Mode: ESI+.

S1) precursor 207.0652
175.039 ... 9999 (C10H7O3+ loss of CH4O)
119.049 ... 7094 (C8H7O+ loss of C3H4O3)
147.044 ... 6533 (C9H7O2+ loss of C2H4O2)
207.065 ... 5000 (precursor)
91.054 ... 2890 (C7H7+ loss of C4H4O4)
84.960 ... 2829
192.042 ... 1506 (C10H8O4+•)
143.997 ... 1307
102.970 ... 572
179.070 ... 520 (C10H11O3+ loss of CO)
ID: Ion formula C11H11O4+; adduct and structure open. Class: Cinnamic acids and derivatives. tR 195 s.

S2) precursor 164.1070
164.107 ... 9999 (precursor)
136.076 ... 4585 (C8H10NO+ loss of C2H4)
135.068 ... 3427 (C8H9NO+•)
108.081 ... 889 (C7H10N+ loss of C3H4O)
91.054 ... 672 (C7H7+ loss of C3H7NO)
147.044 ... 616
119.073 ... 420
118.065 ... 328 (C8H8N+ loss of C2H6O)
93.070 ... 317 (C7H9+ loss of C3H5NO)
100.024 ... 317
ID: Likely formula C10H13NO ([M+H]+, ion C10H14NO+). tR 200 s.
Candidates for C10H13NO [M+H]+, with the chance of each: 4-ethoxy-2,3-dihydro-1H-indole, CCOc1cccc2c1CCN2, p=0.24; 5-ethoxy-2,3-dihydro-1H-indole, CCOc1ccc2c(c1)CCN2, p=0.06; not listed, p=0.70

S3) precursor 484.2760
86.097 ... 9999 (C5H12N+)
101.071 ... 9062 (C4H9N2O+)
84.045 ... 7441 (C4H6NO+)
197.129 ... 5654 (C10H17N2O2+)
70.065 ... 3838 (C4H8N+)
120.081 ... 3676 (C8H10N+)
72.081 ... 3310 (C4H10N+)
129.102 ... 3286 (C6H13N2O+)
353.182 ... 2973 (C16H25N4O5+ loss of C6H13NO2)
243.134 ... 2905 (C11H19N2O4+)
ID: Ion formula C22H38N5O7+; adduct and structure open. tR 198 s.

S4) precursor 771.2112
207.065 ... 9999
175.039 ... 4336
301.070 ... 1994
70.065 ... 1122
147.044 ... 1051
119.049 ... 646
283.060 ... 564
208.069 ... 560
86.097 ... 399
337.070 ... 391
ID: No annotation. tR 185 s.

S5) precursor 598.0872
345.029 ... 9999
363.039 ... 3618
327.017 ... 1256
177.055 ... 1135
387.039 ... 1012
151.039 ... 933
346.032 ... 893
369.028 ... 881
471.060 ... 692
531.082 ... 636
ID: No confident match or formula. tR 204 s.

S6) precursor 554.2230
233.081 ... 9999 (C13H13O4+)
189.091 ... 2368 (C12H13O2+)
177.055 ... 2062 (C10H9O3+)
86.097 ... 1140
70.065 ... 1051
251.091 ... 1026 (C13H15O5+)
215.070 ... 1014 (C13H11O3+)
174.068 ... 981
187.076 ... 972 (C12H11O2+)
150.055 ... 910 (C8H8NO2+)
ID: Likely formula C26H32O12 ([M+NH4]+, ion C26H36NO12+). tR 178 s.

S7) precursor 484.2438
177.055 ... 9999 (C10H9O3+)
220.097 ... 8222 (C12H14NO3+)
308.196 ... 4904 (C16H26N3O3+ loss of C10H8O3)
484.244 ... 3901 (precursor)
163.039 ... 2942 (C9H7O3+)
145.028 ... 2798
72.081 ... 2419
322.212 ... 2193 (C17H28N3O3+ loss of C9H6O3)
291.170 ... 1366 (C16H23N2O3+ loss of C10H11NO3)
234.113 ... 951
ID: Tentative: Caffeoyl,feruloyl-spermidine (C26H33N3O6, [M+H]+), COc1cc(C=CC(=O)NCCCCNCCCNC(=O)C=Cc2ccc(O)c(O)c2)ccc1O, or a close isomer. Belongs to Phenylpropanoids and polyketides / Cinnamic acids and derivatives. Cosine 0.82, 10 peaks. tR 170 s.

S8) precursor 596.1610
177.055 ... 9999 (C10H9O3+)
145.028 ... 2895 (C9H5O2+)
151.039 ... 1181 (C8H7O3+)
178.058 ... 595
147.044 ... 370
117.033 ... 297
72.081 ... 296
163.039 ... 292
362.123 ... 250
450.224 ... 231
ID: Ion formula C26H30NO15+; adduct and structure open. tR 191 s.

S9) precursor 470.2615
85.028 ... 9999 (C4H5O2+)
145.050 ... 7895 (C6H9O4+)
97.028 ... 7846 (C5H5O2+)
69.070 ... 7143 (C5H9+)
127.039 ... 6542 (C6H7O3+)
73.029 ... 5112 (C3H5O2+)
115.039 ... 4523 (C5H7O3+)
133.049 ... 4438 (C5H9O4+)
111.117 ... 3842 (C8H15+)
163.060 ... 2646 (C6H11O5+)
ID: Likely formula C20H36O11 ([M+NH4]+, ion C20H40NO11+). Class: Fatty Acyls. tR 207 s.

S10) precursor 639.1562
207.065 ... 9999 (C11H11O4+)
175.039 ... 6728 (C10H7O3+)
147.044 ... 1959 (C9H7O2+)
181.050 ... 1893 (C9H9O4+)
119.049 ... 1577 (C8H7O+)
70.065 ... 653
86.097 ... 556
208.069 ... 544
91.054 ... 376
177.055 ... 334
ID: Ion formula C28H31O17+; adduct and structure open. Class: Organooxygen compounds. tR 188 s.

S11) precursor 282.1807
110.071 ... 9999 (C5H8N3+ loss of C9H16O3)
156.077 ... 8061 (C6H10N3O2+ loss of C8H14O)
282.181 ... 2512 (precursor)
236.176 ... 1071 (C13H22N3O+ loss of CH2O2)
57.070 ... 370
95.060 ... 369 (C5H7N2+ loss of C9H17NO3)
264.171 ... 322 (C14H22N3O2+ loss of H2O)
111.075 ... 230
157.081 ... 204
ID: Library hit: CCCCCCCC(=O)NC(Cc1c[nH]cn1)C(=O)O; C14H23N3O3; [M+H]+. Ambiguous: His-C8:0 (CCCCCCCC(=O)NC(Cc1ncc[nH]1)C(=O)O) fits too. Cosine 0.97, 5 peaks. tR 187 s.

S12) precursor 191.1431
133.101 ... 9999 (C10H13+ loss of C3H6O)
137.096 ... 2042 (C9H13O+ loss of C4H6)
191.143 ... 1645 (precursor)
173.133 ... 1509 (C13H17+ loss of H2O)
167.977 ... 1476
107.086 ... 1376 (C8H11+ loss of C5H8O)
131.085 ... 1315 (C10H11+ loss of C3H8O)
149.133 ... 1201 (C11H17+ loss of C2H2O)
174.092 ... 1064
139.982 ... 1034
ID: Ion formula C13H19O+; adduct and structure open. tR 192 s.

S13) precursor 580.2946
209.154 ... 9999 (C13H21O2+)
86.097 ... 3569
127.039 ... 3186 (C6H7O3+)
133.101 ... 3161 (C10H13+)
97.028 ... 3003 (C5H5O2+)
85.029 ... 2788 (C4H5O2+)
70.065 ... 2685
109.101 ... 2275 (C8H13+)
69.034 ... 2198 (C4H5O+)
205.071 ... 2152 (C8H13O6+)
ID: Ion formula C26H46NO13+; adduct and structure open. tR 181 s.

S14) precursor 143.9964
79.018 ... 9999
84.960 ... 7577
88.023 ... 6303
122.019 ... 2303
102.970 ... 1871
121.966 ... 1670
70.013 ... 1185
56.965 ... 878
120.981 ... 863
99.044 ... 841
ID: Unassigned. tR 200 s.

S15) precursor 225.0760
207.065 ... 9999 (C11H11O4+ loss of H2O)
175.039 ... 8949 (C10H7O3+ loss of CH6O2)
147.044 ... 3891 (C9H7O2+ coumaroyl acylium)
119.049 ... 3496 (C8H7O+ loss of C3H6O4)
192.042 ... 1966 (C10H8O4+•)
91.054 ... 1263 (C7H7+ benzyl/tropylium)
208.069 ... 528
176.043 ... 511
179.070 ... 315 (C10H11O3+ loss of CH2O2)
123.081 ... 283
ID: Putatively Sinapic acid (C11H12O5, [M+H]+): COc1cc(C=CC(=O)O)cc(OC)c1O. tR 197 s.

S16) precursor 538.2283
175.076 ... 9999 (C11H11O2+)
137.060 ... 9008 (C8H9O2+)
163.076 ... 3003 (C10H11O2+)
311.127 ... 2524 (C19H19O4+)
323.128 ... 1482
161.060 ... 1383 (C10H9O2+)
85.029 ... 1243 (C4H5O2+)
86.097 ... 1233
131.049 ... 1145 (C9H7O+)
279.101 ... 1119 (C18H15O3+)
ID: Ion formula C26H36NO11+; adduct and structure open. Class: 2-arylbenzofuran flavonoids. tR 193 s.

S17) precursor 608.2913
175.148 ... 9999 (C13H19+)
177.055 ... 6010 (C10H9O3+)
301.070 ... 3227 (C16H13O6+)
133.101 ... 2519 (C10H13+)
184.073 ... 2314 (C9H12O4+•)
145.029 ... 2217 (C9H5O2+)
86.097 ... 2063
193.158 ... 1833 (C13H21O+)
119.086 ... 1756 (C9H11+)
104.107 ... 1416
ID: Ion formula C27H46NO14+; adduct and structure open. tR 194 s.

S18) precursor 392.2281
135.117 ... 9999 (C10H15+)
195.138 ... 7128 (C12H19O2+ loss of C6H15NO6)
177.127 ... 2240 (C12H17O+)
125.060 ... 1849 (C7H9O2+)
85.029 ... 1764 (C4H5O2+)
139.075 ... 1297 (C8H11O2+)
79.054 ... 1086 (C6H7+)
93.070 ... 1076 (C7H9+)
149.133 ... 1058 (C11H17+)
133.101 ... 1037 (C10H13+)
ID: Ion formula C18H34NO8+; adduct and structure open. Class: Fatty Acyls. tR 201 s.

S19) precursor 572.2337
165.091 ... 9999 (C10H13O2+)
161.096 ... 9106 (C11H13O+)
207.102 ... 7885 (C12H15O3+)
137.096 ... 4875 (C9H13O+)
86.096 ... 4604
70.065 ... 3227
225.113 ... 2092 (C12H17O4+)
72.081 ... 2052
85.029 ... 1612 (C4H5O2+)
97.029 ... 1606 (C5H5O2+)
ID: Ion formula C26H38NO13+; adduct and structure open. tR 209 s.

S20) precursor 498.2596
177.055 ... 9999 (C10H9O3+ feruloyl acylium)
234.113 ... 5414 (C13H16NO3+ (piece *CCCNC(=O)C=Cc1ccc(O)c(OC)c1))
322.212 ... 4594 (C17H28N3O3+ loss of C10H8O3)
498.260 ... 2658 (precursor)
145.029 ... 2378 (C9H5O2+)
72.081 ... 1546
305.185 ... 1155 (C17H25N2O3+ loss of C10H11NO3)
304.202 ... 726
233.128 ... 587
251.139 ... 565
ID: Di-feruloyl-spermidine, C27H35N3O6, [M+H]+, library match (level 2). SMILES COc1cc(C=CC(=O)NCCCCNCCCNC(=O)C=Cc2ccc(O)c(OC)c2)ccc1O. (Phenols). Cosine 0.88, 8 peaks. tR 185 s.

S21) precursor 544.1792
70.065 ... 9999 (C4H8N+)
271.060 ... 6684 (C15H11O5+)
86.097 ... 3125 (C5H12N+)
544.182 ... 2086 (precursor)
130.086 ... 1831 (C6H12NO2+)
128.071 ... 1369 (C6H10NO2+)
274.128 ... 1319 (C12H20NO6+)
72.081 ... 1154 (C4H10N+)
129.102 ... 1056
84.081 ... 898 (C5H10N+)
ID: Ion formula C27H30NO11+; adduct and structure open. tR 182 s.

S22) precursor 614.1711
207.065 ... 9999 (C11H11O4+)
175.039 ... 4724 (C10H7O3+)
86.097 ... 1911
147.044 ... 1462 (C9H7O2+)
119.049 ... 991 (C8H7O+)
70.065 ... 942
181.050 ... 854 (C9H9O4+)
208.069 ... 701
129.102 ... 627
72.081 ... 621
ID: Ion formula C26H32NO16+; adduct and structure open. tR 196 s.

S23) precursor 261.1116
113.060 ... 9999 (C6H9O2+ loss of C9H8O2)
243.101 ... 7958 (C15H15O3+ loss of H2O)
261.111 ... 5624 (precursor)
175.039 ... 4772 (C10H7O3+ loss of C5H10O)
166.078 ... 3823 (C13H10+•)
199.112 ... 3750 (C14H15O+ loss of CH2O3)
181.100 ... 3581 (C14H13+ loss of CH4O4)
227.128 ... 3083
205.050 ... 2573 (C11H9O4+ loss of C4H8)
225.091 ... 2317 (C15H13O2+ loss of 2 H2O)
ID: The ion is best explained as C15H17O4+. tR 208 s.

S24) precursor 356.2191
86.097 ... 9999 (C5H12N+)
132.102 ... 5986 (C6H14NO2+)
197.129 ... 3056 (C10H17N2O2+ loss of C7H13NO3)
84.045 ... 1044 (C4H6NO+)
137.060 ... 524 (C8H9O2+)
161.096 ... 470 (C11H13O+ loss of C6H17N3O4)
141.066 ... 400 (C6H9N2O2+)
225.124 ... 376
129.066 ... 371
165.091 ... 362
ID: Ion formula C17H30N3O5+; adduct and structure open. tR 198 s.

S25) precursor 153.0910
111.044 ... 9999 (C6H7O2+ loss of C3H6)
153.091 ... 1250 (precursor)
83.049 ... 1139 (C5H7O+ loss of C4H6O)
55.055 ... 933 (C4H7+ loss of C5H6O2)
57.034 ... 906 (C3H5O+ loss of C6H8O)
107.085 ... 782 (C8H11+ loss of CH2O2)
95.049 ... 740 (C6H7O+ loss of C3H6O)
125.060 ... 514 (C7H9O2+ loss of C2H4)
111.968 ... 495
112.048 ... 478
ID: Likely formula C9H12O2 ([M+H]+, ion C9H13O2+). tR 199 s.
Candidates for C9H12O2 [M+H]+, with the chance of each: 2-Isopropyl-1,4-benzenediol, CC(C)c1cc(O)ccc1O, p=0.10; 4-butylcyclopent-4-ene-1,3-dione, CCCCC1=CC(=O)CC1=O, p=0.07; 3-butylidene-5-methylfuran-2-one, CCCC=C1C=C(C)OC1=O, p=0.05; not listed, p=0.78

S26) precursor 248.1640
230.154 ... 9999 (C15H20NO+ loss of H2O)
215.131 ... 8412 (C14H17NO+•)
107.085 ... 1247 (C8H11+ loss of C7H11NO2)
248.166 ... 869 (precursor)
231.158 ... 768
216.135 ... 731
204.138 ... 715 (C13H18NO+ loss of C2H4O)
105.070 ... 633 (C8H9+ loss of C7H13NO2)
121.101 ... 379
107.049 ... 344
ID: Likely formula C15H21NO2 ([M+H]+, ion C15H22NO2+). tR 209 s.

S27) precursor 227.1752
86.097 ... 9999 (C5H12N+ loss of C7H11NO2)
227.176 ... 4389 (precursor)
182.154 ... 2152 (C11H20NO+ loss of CH3NO)
154.159 ... 1936 (C10H20N+ loss of C2H3NO2)
199.181 ... 1647 (C11H23N2O+ loss of CO)
114.091 ... 1002 (C6H12NO+ loss of C6H11NO)
111.044 ... 829 (C6H7O2+ loss of C6H16N2)
121.101 ... 771 (C9H13+ loss of C3H10N2O2)
191.107 ... 762
163.112 ... 756 (C11H15O+ loss of CH8N2O)
ID: Likely formula C12H22N2O2 ([M+H]+, ion C12H23N2O2+). Class: Carboxylic acids and derivatives. tR 207 s.
Candidates for C12H22N2O2 [M+H]+, with the chance of each: Cyclo(L-leucyl-leucyl), CC(C)CC1NC(=O)C(CC(C)C)NC1=O, p=0.15; Cyclo-(Leu-Ile), CCC(C)C1N=C(O)C(CC(C)C)N=C1O, p=0.07; cyclo(L-isoleucyl-isoleucyl), CCC(C)C1NC(=O)C(C(C)CC)NC1=O, p=0.03; not listed, p=0.75

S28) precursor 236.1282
236.128 ... 9999 (precursor)
204.102 ... 9115 (C12H14NO2+ loss of CH4O)
221.105 ... 7348 (C12H15NO3+•)
218.118 ... 4357 (C13H16NO2+ loss of H2O)
164.107 ... 1647 (C10H14NO+ loss of C3H4O2)
176.107 ... 1413 (C11H14NO+ loss of C2H4O2)
189.078 ... 1326 (C11H11NO2+•)
162.092 ... 1167 (C10H12NO+ loss of C3H6O2)
203.094 ... 1138 (C12H13NO2+•)
99.044 ... 1083 (C5H7O2+ loss of C8H11NO)
ID: Likely formula C13H17NO3 ([M+H]+, ion C13H18NO3+). tR 191 s.

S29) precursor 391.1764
159.092 ... 9999 (C10H11N2+ tryptophan immonium)
149.023 ... 8900 (C8H5O3+)
181.050 ... 5117
245.092 ... 5048 (C13H13N2O3+ loss of C9H10N2)
130.065 ... 4011 (C9H8N+ indolylmethyl (quinolinium))
170.060 ... 3103 (C11H8NO+)
132.081 ... 2115 (C9H10N+ (piece *Cc1c[nH]c2ccccc12))
144.081 ... 1533 (C10H10N+)
71.086 ... 1271 (C5H11+)
188.071 ... 1209 (C11H10NO2+ (piece *C(Cc1c[nH]c2ccccc12)C(=O)O))
ID: Neutral formula C22H22N4O3 ([M+H]+); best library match H-trp-trp-oh, SMILES NC(Cc1c[nH]c2ccccc12)C(=O)NC(Cc1c[nH]c2ccccc12)C(=O)O. Belongs to Organic acids and derivatives > Carboxylic acids and derivatives. tR 196 s.

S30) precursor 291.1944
291.195 ... 9999 (precursor)
81.070 ... 5550 (C6H9+)
109.065 ... 5325 (C7H9O+ loss of C11H18O2)
121.065 ... 4395 (C8H9O+ loss of C10H18O2)
273.185 ... 3918 (C18H25O2+ loss of H2O)
274.216 ... 3877
135.080 ... 3836 (C9H11O+ loss of C9H16O2)
147.117 ... 3048 (C11H15+ loss of C7H12O3)
157.089 ... 3014
255.065 ... 2941
ID: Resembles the [M+H-H2O]+ spectrum of FA 18:3;O2 (m/z 293.2111); the precursor differs by -H2. That gives C18H27O3+. The scaffold is a hypothesis. tR 209 s.
